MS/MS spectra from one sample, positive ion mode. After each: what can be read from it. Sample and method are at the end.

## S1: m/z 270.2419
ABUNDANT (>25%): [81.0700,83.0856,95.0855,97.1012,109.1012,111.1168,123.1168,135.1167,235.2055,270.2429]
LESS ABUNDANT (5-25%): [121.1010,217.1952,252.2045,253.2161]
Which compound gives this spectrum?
Fragments: 109.1012 C8H13+, 95.0855 C7H11+, 83.0856 C6H11+, 81.0700 C6H9+. The ion is C16H32NO2+. tR 10.9 min.

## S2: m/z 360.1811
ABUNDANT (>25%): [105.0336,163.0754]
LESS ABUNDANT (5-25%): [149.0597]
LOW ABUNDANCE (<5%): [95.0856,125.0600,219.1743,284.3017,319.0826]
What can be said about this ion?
Peaks explained: 163.0754 C10H11O2+, 149.0597 C9H9O2+, 105.0336 C7H5O+, 95.0856 C7H11+. Likely formula C20H22O5 ([M+NH4]+, ion C20H26NO5+). Likely class: Benzene and substituted derivatives. tR 11.0 min.
Chance of each structure for C20H22O5 [M+NH4]+: 30% Di(propylene glycol) dibenzoate, CC(COCC(C)OC(=O)c1ccccc1)OC(=O)c1ccccc1 | 14% 2-(2-benzoyloxypropoxy)propyl benzoate, CC(COC(=O)c1ccccc1)OCC(C)OC(=O)c1ccccc1 | 8% 3-(3-benzoyloxypropoxy)propyl benzoate, O=C(OCCCOCCCOC(=O)c1ccccc1)c1ccccc1 | 7% 2-(1-benzoyloxypropan-2-yloxy)propyl benzoate, CC(COC(=O)c1ccccc1)OC(C)COC(=O)c1ccccc1 | 41% something else

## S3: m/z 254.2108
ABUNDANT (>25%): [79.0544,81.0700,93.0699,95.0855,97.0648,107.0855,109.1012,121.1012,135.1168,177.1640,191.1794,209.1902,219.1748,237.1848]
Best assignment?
Fragment formulas: 191.1794 C14H23+, 135.1168 C10H15+, 121.1012 C9H13+. Ion formula probably C15H28NO2+. tR 11.0 min.

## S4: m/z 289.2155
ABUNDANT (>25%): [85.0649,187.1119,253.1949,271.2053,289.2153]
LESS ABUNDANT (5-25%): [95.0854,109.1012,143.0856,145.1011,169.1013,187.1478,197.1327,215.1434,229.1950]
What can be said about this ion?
Assigned ions: 271.2053 C19H27O+, 85.0649 C5H9O+. The ion is C19H29O2+. tR 11.1 min.

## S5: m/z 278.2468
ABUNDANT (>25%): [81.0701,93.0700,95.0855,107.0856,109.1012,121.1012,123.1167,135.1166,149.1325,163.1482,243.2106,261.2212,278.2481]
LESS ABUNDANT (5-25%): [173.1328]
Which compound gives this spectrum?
Main product ions: 261.2212 C18H29O+, 243.2106 C18H27+, 121.1012 C9H13+, 109.1012 C8H13+, 95.0855 C7H11+, 81.0701 C6H9+. The ion is C18H32NO+. tR 11.1 min.

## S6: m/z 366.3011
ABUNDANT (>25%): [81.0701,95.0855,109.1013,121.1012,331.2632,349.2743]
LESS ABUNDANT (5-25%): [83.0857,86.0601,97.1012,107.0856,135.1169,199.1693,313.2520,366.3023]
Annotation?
Fragment formulas: 331.2632 C22H35O2+, 109.1013 C8H13+, 95.0855 C7H11+, 81.0701 C6H9+. The ion is C22H40NO3+. tR 11.1 min.

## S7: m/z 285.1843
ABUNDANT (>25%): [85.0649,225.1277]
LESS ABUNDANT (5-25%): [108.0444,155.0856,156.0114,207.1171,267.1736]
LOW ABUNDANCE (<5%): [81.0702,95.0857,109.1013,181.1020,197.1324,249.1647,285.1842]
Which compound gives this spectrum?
The ion is C19H25O2+. tR 11.2 min.

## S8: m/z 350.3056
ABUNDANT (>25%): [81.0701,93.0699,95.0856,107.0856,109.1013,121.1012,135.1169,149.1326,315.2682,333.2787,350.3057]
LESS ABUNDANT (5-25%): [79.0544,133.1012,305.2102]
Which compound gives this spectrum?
Fragments: 333.2787 C22H37O2+, 95.0856 C7H11+. The ion is C22H40NO2+. tR 11.3 min.

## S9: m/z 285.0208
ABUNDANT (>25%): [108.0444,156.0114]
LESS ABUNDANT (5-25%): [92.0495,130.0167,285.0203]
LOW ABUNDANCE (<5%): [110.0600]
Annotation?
Fragments: 156.0114 C6H6NO2S+, 108.0444 C6H6NO+, 92.0495 C6H6N+. Level 2: Sulfachloropyridazine | C10H9ClN4O2S | [M+H]+ | O=S(=O)(Nc1ccc(Cl)nn1)c1ccc(N)cc1. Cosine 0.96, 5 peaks. tR 11.3 min.

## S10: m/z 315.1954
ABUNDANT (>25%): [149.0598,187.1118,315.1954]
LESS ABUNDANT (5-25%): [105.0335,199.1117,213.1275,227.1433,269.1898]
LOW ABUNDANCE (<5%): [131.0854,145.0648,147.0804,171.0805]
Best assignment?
Peaks explained: 269.1898 C19H25O+, 227.1433 C16H19O+, 213.1275 C15H17O+, 199.1117 C14H15O+, 187.1118 C13H15O+, 147.0804 C10H11O+. 1,4a-dimethyl-9-oxo-7-propan-2-yl-3,4,10,10a-tetrahydro-2H-phenanthrene-1-carboxylic acid, C20H26O3, [M+H]+, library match (level 2). SMILES CC(C)c1ccc2c(c1)C(=O)CC1C(C)(C(=O)O)CCCC21C. tR 11.5 min.

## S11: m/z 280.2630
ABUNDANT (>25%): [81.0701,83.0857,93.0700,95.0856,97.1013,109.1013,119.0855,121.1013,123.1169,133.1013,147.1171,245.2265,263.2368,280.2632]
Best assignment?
Assigned ions: 245.2265 C18H29+, 109.1013 C8H13+, 95.0856 C7H11+, 81.0701 C6H9+. The ion is C18H34NO+. Likely class: Fatty Acyls. tR 11.6 min.

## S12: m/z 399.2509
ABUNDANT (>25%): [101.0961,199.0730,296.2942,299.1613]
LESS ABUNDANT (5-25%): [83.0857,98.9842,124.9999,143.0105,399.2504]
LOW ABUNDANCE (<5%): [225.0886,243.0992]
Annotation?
Peaks explained: 299.1613 C12H28O6P+, 199.0730 C6H16O5P+, 101.0961 C6H13O+. [M+H]+ of C18H39O7P. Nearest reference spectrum Tri(butoxyethyl)phosphate, CCCCOCCOP(=O)(OCCOCCCC)OCCOCCCC; the fit is partial, so an isomer is as likely. (Organic acids and derivatives / Organic phosphoric acids and derivatives). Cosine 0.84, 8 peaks. tR 11.6 min.

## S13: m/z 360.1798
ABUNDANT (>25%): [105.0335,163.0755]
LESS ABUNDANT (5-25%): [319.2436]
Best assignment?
Peaks explained: 163.0755 C10H11O2+, 105.0335 C7H5O+. The ion is C20H26NO5+. tR 11.7 min.

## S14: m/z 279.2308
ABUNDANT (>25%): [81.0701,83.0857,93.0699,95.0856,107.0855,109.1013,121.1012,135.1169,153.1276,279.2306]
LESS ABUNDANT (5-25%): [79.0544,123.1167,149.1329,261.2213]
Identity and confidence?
Peaks explained: 135.1169 C10H15+, 121.1012 C9H13+, 109.1013 C8H13+, 95.0856 C7H11+, 93.0699 C7H9+, 81.0701 C6H9+. The ion is C18H31O2+. Likely class: Fatty Acyls. tR 11.8 min.

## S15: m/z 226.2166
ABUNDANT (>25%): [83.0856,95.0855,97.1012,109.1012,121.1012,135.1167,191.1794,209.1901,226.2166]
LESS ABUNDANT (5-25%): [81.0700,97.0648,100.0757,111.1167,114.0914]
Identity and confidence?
Ion formula probably C14H28NO+. tR 11.9 min.

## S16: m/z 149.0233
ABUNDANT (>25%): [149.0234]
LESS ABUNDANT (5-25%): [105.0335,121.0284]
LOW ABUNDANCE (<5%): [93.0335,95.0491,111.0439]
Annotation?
Peaks explained: 121.0284 C7H5O2+, 105.0335 C7H5O+, 93.0335 C6H5O+. The ion is C8H5O3+. tR 11.9 min.

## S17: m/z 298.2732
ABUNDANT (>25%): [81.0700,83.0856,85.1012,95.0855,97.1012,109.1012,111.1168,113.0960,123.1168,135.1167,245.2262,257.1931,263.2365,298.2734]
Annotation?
Main product ions: 97.1012 C7H13+, 95.0855 C7H11+. The ion is C18H36NO2+. Likely class: Fatty Acyls. tR 12.0 min.

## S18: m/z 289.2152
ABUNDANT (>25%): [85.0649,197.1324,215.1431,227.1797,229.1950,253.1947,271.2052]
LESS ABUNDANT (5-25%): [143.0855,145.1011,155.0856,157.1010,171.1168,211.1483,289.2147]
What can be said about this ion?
Main product ions: 271.2052 C19H27O+, 229.1950 C17H25+, 215.1431 C15H19O+. The ion is C19H29O2+. tR 12.0 min.

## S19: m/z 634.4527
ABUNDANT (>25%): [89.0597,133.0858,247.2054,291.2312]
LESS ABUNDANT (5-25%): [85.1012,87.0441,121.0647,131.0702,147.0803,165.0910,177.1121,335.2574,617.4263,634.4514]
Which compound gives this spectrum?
Fragment formulas: 291.2312 C19H31O2+, 247.2054 C17H27O+, 133.0858 C6H13O3+, 121.0647 C8H9O+, 89.0597 C4H9O2+, 85.1012 C6H13+. [M+NH4]+, C33H60O10, CCCCCCCCCc1ccc(OCCOCCOCCOCCOCCOCCOCCOCCOCCO)cc1, Nonoxynol-9 [level 2] Isomers are not excluded. tR 12.1 min.

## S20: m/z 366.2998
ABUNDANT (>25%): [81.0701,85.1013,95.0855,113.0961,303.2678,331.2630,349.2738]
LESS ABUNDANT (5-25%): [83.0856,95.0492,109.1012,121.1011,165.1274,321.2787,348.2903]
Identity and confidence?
Main product ions: 349.2738 C22H37O3+, 331.2630 C22H35O2+, 303.2678 C21H35O+, 95.0855 C7H11+. The ion is C22H40NO3+. tR 12.2 min.

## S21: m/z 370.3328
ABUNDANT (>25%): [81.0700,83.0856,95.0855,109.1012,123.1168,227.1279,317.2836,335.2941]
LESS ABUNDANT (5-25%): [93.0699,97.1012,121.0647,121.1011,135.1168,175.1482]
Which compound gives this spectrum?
Main product ions: 335.2941 C22H39O2+, 123.1168 C9H15+, 109.1012 C8H13+, 95.0855 C7H11+, 83.0856 C6H11+, 81.0700 C6H9+. The ion is C22H44NO3+. tR 12.2 min.

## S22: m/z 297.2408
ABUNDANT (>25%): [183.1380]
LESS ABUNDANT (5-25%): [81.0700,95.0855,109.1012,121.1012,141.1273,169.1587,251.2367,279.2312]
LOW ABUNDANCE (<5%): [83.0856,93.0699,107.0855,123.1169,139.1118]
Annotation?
Assigned ions: 251.2367 C17H31O+, 183.1380 C11H19O2+, 95.0855 C7H11+, 81.0700 C6H9+. The ion is C18H33O3+. tR 12.3 min.

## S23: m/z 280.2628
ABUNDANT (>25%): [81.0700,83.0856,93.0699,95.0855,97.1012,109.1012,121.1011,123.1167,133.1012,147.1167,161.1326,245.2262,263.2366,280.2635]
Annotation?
Peaks explained: 263.2366 C18H31O+, 109.1012 C8H13+, 95.0855 C7H11+, 81.0700 C6H9+. The ion is C18H34NO+. Likely class: Fatty Acyls. tR 12.3 min.

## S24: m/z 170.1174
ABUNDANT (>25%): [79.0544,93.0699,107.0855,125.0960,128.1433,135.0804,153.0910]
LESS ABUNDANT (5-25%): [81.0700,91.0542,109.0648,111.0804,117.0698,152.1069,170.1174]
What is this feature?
The ion is C9H16NO2+. tR 12.6 min.

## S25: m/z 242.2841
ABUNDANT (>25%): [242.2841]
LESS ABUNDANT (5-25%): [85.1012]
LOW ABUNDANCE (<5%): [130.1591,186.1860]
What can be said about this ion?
Fragments: 130.1591 C8H20N+, 85.1012 C6H13+. The ion is C16H36N+. Likely class: Organonitrogen compounds. tR 12.6 min.

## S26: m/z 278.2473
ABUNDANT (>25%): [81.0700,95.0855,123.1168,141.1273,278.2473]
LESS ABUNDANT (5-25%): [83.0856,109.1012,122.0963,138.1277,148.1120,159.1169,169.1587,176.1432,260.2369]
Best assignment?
Peaks explained: 141.1273 C9H17O+, 123.1168 C9H15+, 95.0855 C7H11+, 81.0700 C6H9+. The ion is C18H32NO+. tR 12.6 min.

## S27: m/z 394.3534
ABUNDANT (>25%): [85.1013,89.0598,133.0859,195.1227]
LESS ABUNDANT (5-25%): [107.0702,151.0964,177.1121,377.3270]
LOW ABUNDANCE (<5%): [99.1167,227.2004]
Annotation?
Fragment formulas: 377.3270 C21H45O5+, 195.1227 C8H19O5+, 151.0964 C6H15O4+, 85.1013 C6H13+. Likely formula C21H44O5 ([M+NH4]+, ion C21H48NO5+). tR 12.8 min.
Chance of each structure for C21H44O5 [M+NH4]+: 13% 2-[2-[2-(2-tridecoxyethoxy)ethoxy]ethoxy]ethanol, CCCCCCCCCCCCCOCCOCCOCCOCCO | 6% 2-[2-[2-(2-tridecan-7-yloxyethoxy)ethoxy]ethoxy]ethanol, CCCCCCC(CCCCCC)OCCOCCOCCOCCO | 4% CCCCCCCCCCCC(C)OCCOCCOCCOCCO (in silico) | 77% something else

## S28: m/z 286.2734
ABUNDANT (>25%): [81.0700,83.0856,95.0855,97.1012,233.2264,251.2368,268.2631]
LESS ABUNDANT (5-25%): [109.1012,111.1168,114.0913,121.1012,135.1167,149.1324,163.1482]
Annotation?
Fragment formulas: 268.2631 C17H34NO+, 251.2368 C17H31O+, 97.1012 C7H13+, 83.0856 C6H11+. The ion is C17H36NO2+. Likely class: Fatty Acyls. tR 13.0 min.

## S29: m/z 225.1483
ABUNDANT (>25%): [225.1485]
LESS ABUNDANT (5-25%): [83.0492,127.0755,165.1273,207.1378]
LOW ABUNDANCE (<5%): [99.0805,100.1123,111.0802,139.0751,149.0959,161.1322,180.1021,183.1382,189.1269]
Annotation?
The ion is C13H21O3+. tR 13.1 min.

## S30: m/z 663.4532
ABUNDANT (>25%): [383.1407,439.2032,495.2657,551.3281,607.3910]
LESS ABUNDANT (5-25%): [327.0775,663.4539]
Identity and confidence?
Assigned ions: 551.3281 C34H48O4P+, 495.2657 C30H40O4P+, 439.2032 C26H32O4P+, 383.1407 C22H24O4P+. Putatively Tris(2,4-di-tert-butylphenyl)phosphate (C42H63O4P, [M+H]+): CC(C)(C)c1ccc(OP(=O)(Oc2ccc(C(C)(C)C)cc2C(C)(C)C)Oc2ccc(C(C)(C)C)cc2C(C)(C)C)c(C(C)(C)C)c1 Regioisomers cannot be ruled out by MS2. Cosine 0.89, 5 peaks. tR 13.1 min.
